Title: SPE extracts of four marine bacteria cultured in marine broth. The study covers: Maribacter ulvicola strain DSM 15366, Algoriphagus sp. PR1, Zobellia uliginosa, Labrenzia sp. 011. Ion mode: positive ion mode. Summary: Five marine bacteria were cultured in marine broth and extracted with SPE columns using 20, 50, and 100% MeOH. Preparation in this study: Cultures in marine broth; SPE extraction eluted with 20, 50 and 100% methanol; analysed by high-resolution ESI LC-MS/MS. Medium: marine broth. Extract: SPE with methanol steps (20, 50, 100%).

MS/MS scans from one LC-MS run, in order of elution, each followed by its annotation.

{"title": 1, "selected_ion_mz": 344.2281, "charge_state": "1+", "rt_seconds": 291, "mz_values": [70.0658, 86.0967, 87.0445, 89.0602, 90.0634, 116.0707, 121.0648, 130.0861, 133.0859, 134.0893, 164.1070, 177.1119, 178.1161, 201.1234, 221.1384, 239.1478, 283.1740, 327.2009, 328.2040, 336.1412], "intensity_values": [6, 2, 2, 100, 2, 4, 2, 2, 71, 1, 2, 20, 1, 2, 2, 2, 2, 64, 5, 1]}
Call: Best structure, with high confidence: heptaethylene glycol, OCCOCCOCCOCCOCCOCCOCCO (C14H30O8, [M+NH4]+). Likely class: Organooxygen compounds.
Candidates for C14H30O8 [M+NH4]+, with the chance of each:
  heptaethylene glycol, OCCOCCOCCOCCOCCOCCOCCO, p=0.96
  other, p=0.04
Peaks:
  89.0602 = C4H9O2+
  133.0859 = C6H13O3+
  177.1119 = C8H17O4+ loss of C6H17NO4
  327.2009 = C14H31O8+ loss of NH3

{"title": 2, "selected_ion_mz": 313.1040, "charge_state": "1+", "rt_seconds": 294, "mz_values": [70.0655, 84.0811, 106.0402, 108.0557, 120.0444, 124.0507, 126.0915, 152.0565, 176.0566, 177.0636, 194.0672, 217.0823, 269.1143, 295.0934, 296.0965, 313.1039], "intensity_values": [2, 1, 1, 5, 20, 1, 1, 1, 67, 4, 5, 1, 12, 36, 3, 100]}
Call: [M+H]+, C14H12N6O3, Nc1nc(=O)c2nc(CNc3ccc(C(=O)O)cc3)cnc2[nH]1, Pteroic acid [level 2]. Compound class: Organoheterocyclic compounds / Pteridines and derivatives.
Peaks:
  106.0402 = C5H4N3+
  108.0557 = C5H6N3+
  120.0444 = C7H6NO+ loss of C7H7N5O2
  152.0565 = C5H6N5O+ loss of C9H7NO2
  176.0566 = C7H6N5O+ loss of C7H7NO2
  194.0672 = C7H8N5O2+ loss of C7H5NO
  269.1143 = C13H13N6O+ loss of CO2
  295.0934 = C14H11N6O2+ loss of H2O
  313.1039 = precursor

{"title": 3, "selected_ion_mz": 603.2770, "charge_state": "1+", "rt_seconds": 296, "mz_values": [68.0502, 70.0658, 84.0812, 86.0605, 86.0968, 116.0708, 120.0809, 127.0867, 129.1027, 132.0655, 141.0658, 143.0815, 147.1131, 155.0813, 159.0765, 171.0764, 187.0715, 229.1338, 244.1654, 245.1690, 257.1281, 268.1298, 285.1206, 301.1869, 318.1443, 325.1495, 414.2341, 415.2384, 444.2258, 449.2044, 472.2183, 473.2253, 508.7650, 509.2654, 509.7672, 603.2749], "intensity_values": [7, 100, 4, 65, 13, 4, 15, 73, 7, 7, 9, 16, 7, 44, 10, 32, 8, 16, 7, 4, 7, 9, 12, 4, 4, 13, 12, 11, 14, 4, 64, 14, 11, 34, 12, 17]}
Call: C28H39N6O9+; most likely C28H38N6O9 as [M+H]+. No structure assigned. Likely class: Polypeptides.
Peaks:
  68.0502 = C4H6N+
  70.0658 = C4H8N+
  86.0605 = C4H8NO+
  86.0968 = C5H12N+
  120.0809 = C8H10N+
  127.0867 = C6H11N2O+
  129.1027 = C6H13N2O+
  132.0655 = C5H10NO3+
  141.0658 = C6H9N2O2+
  143.0815 = C6H11N2O2+
  147.1131 = C6H15N2O2+
  155.0813 = C7H11N2O2+
  159.0765 = C6H11N2O3+
  171.0764 = C7H11N2O3+
  187.0715 = C7H11N2O4+
  229.1338 = C14H17N2O+
  244.1654 = C11H22N3O3+
  257.1281 = C15H17N2O2+
  268.1298 = C12H18N3O4+
  414.2341 = C18H32N5O6+ loss of C10H7NO3
  472.2183 = C23H30N5O6+ loss of C5H9NO3
  473.2253 = C20H33N4O9+ loss of C8H6N2
  509.2654 = C27H35N5O5+•
  603.2749 = precursor

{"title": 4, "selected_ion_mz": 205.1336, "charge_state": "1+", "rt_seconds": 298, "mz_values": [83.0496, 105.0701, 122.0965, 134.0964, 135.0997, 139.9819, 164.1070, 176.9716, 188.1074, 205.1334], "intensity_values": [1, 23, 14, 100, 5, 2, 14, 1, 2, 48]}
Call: C12H17N2O+; most likely C12H16N2O as [M+H]+. No structure assigned.
Candidates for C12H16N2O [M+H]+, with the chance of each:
  N-(2-phenylethyl)azetidine-2-carboxamide, O=C(NCCc1ccccc1)C1CCN1, p=0.23
  3-amino-1-(2-phenylethyl)pyrrolidin-2-one, NC1CCN(CCc2ccccc2)C1=O, p=0.03
  other, p=0.74
Peaks:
  105.0701 = C8H9+ loss of C4H8N2O
  122.0965 = C8H12N+ loss of C4H5NO
  134.0964 = C9H12N+ loss of C3H5NO
  164.1070 = C10H14NO+ loss of C2H3N
  205.1334 = precursor

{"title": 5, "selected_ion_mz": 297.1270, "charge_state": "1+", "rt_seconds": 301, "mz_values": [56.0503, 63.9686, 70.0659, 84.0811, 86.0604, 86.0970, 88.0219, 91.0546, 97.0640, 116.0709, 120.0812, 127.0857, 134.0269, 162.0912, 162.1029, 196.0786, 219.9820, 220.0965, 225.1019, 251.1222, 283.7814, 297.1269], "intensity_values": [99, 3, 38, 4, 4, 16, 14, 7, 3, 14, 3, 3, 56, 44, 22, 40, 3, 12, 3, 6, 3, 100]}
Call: C14H21N2O3S+; most likely C14H20N2O3S as [M+H]+. No structure assigned.
Peaks:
  56.0503 = C3H6N+
  70.0659 = C4H8N+
  86.0970 = C5H12N+
  88.0219 = C3H6NS+
  91.0546 = C7H7+
  116.0709 = C5H10NO2+ loss of C9H11NOS
  134.0269 = C4H8NO2S+ loss of C10H13NO
  162.0912 = C10H12NO+ loss of C4H9NO2S
  162.1029 = C11H14O+•
  196.0786 = C10H14NOS+ loss of C4H7NO2
  220.0965 = C12H14NO3+ loss of C2H7NS
  251.1222 = C13H19N2OS+ loss of CH2O2
  297.1269 = precursor
